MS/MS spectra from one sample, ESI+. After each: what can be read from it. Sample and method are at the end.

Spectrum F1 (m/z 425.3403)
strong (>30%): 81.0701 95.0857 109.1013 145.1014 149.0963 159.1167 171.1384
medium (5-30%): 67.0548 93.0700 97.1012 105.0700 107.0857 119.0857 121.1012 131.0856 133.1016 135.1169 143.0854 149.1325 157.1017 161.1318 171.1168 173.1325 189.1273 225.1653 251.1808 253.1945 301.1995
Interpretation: The ion is C29H45O2+. Elutes at 5.2 min.
Assigned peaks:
  67.0548 = C5H7+
  81.0701 = C6H9+
  93.0700 = C7H9+
  95.0857 = C7H11+
  97.1012 = C7H13+
  105.0700 = C8H9+
  107.0857 = C8H11+
  109.1013 = C8H13+
  119.0857 = C9H11+
  121.1012 = C9H13+
  131.0856 = C10H11+
  133.1016 = C10H13+
  135.1169 = C10H15+
  143.0854 = C11H11+
  145.1014 = C11H13+
  149.0963 = C10H13O+
  149.1325 = C11H17+
  157.1017 = C12H13+
  159.1167 = C12H15+
  161.1318 = C12H17+
  171.1168 = C13H15+
  171.1384 = C10H19O2+
  173.1325 = C13H17+
  189.1273 = C13H17O+
  251.1808 = C19H23+
  253.1945 = C19H25+

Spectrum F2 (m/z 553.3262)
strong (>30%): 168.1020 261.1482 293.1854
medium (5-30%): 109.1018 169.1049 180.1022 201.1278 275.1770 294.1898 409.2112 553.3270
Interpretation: No confident match or formula. Elutes at 5.2 min.

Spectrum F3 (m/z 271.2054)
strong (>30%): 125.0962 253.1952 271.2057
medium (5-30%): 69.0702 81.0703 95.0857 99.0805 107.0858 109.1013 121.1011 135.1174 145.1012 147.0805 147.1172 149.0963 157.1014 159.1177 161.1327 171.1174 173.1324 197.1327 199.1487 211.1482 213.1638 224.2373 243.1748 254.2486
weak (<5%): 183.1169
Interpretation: The ion is C19H27O+. Elutes at 5.2 min.
Assigned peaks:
  69.0702 = C5H9+
  81.0703 = C6H9+
  95.0857 = C7H11+
  99.0805 = C6H11O+
  107.0858 = C8H11+
  109.1013 = C8H13+
  121.1011 = C9H13+
  125.0962 = C8H13O+
  135.1174 = C10H15+
  145.1012 = C11H13+
  147.0805 = C10H11O+
  147.1172 = C11H15+
  149.0963 = C10H13O+
  157.1014 = C12H13+
  159.1177 = C12H15+
  161.1327 = C12H17+
  171.1174 = C13H15+
  173.1324 = C13H17+
  183.1169 = C14H15+
  197.1327 = C15H17+
  199.1487 = C15H19+
  211.1482 = C16H19+
  213.1638 = C16H21+
  243.1748 = C17H23O+
  253.1952 = C19H25+
  271.2057 = C19H27O+ precursor

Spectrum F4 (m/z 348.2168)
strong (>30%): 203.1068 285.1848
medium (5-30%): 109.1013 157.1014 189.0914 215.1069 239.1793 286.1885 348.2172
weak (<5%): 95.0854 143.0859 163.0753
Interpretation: Likely formula C20H26O4 ([M+NH4]+, ion C20H30NO4+). Elutes at 5.2 min.
Assigned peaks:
  95.0854 = C7H11+
  109.1013 = C8H13+
  157.1014 = C12H13+
  189.0914 = C12H13O2+
  203.1068 = C13H15O2+
  215.1069 = C14H15O2+
  239.1793 = C18H23+
  285.1848 = C19H25O2+
  348.2172 = C20H30NO4+ precursor
Ranked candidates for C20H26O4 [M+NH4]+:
  0.36 CC(C(=O)O)c1ccc2c(c1)CCC1C(C)(C(=O)O)CCCC21C
  0.64 none of these

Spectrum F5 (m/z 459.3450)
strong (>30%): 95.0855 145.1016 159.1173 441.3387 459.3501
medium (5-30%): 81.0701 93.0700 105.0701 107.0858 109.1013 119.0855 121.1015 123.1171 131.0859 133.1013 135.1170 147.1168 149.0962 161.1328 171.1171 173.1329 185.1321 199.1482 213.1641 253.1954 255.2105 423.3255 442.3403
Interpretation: Level 3: related to the [M+H-H2O]+ ion of cholic acid, CC(CCC(=O)O)C1CCC2C3C(O)CC4CC(O)CCC4(C)C3CC(O)C12C, with +C5H8 (+68.0626 Da). Ion formula C29H47O4+. The formula is firmer than the structure. Elutes at 5.2 min.
Assigned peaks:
  81.0701 = C6H9+
  93.0700 = C7H9+
  95.0855 = C7H11+
  105.0701 = C8H9+
  107.0858 = C8H11+
  109.1013 = C8H13+
  119.0855 = C9H11+
  121.1015 = C9H13+
  123.1171 = C9H15+
  131.0859 = C10H11+
  133.1013 = C10H13+
  135.1170 = C10H15+
  145.1016 = C11H13+
  147.1168 = C11H15+
  159.1173 = C12H15+
  161.1328 = C12H17+
  171.1171 = C13H15+
  173.1329 = C13H17+
  185.1321 = C14H17+
  199.1482 = C15H19+
  213.1641 = C16H21+
  253.1954 = C19H25+
  255.2105 = C19H27+
  423.3255 = C29H43O2+
  441.3387 = C29H45O3+
  459.3501 = C29H47O4+ precursor

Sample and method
Organism: Rattus norvegicus
MS platform: Q Exactive
Preparation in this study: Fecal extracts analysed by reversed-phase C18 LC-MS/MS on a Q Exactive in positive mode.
Study design: Fecal metabolomics of rats on a control or prebiotic diet, housed under normal light-dark cycles (NLD) or chronic disruption of rhythms (CDR), with sleep disruption (SD) or home cage (HC) conditions. The study asks how diet and circadian disruption change the gut metabolome.
Treatment: prebiotic diet
Material: feces
Setting: normal light-dark cycle
Study: ONR Primary - Rat - fecal
Tags: ONR, Stool, metabolomics, sleep, GNPS
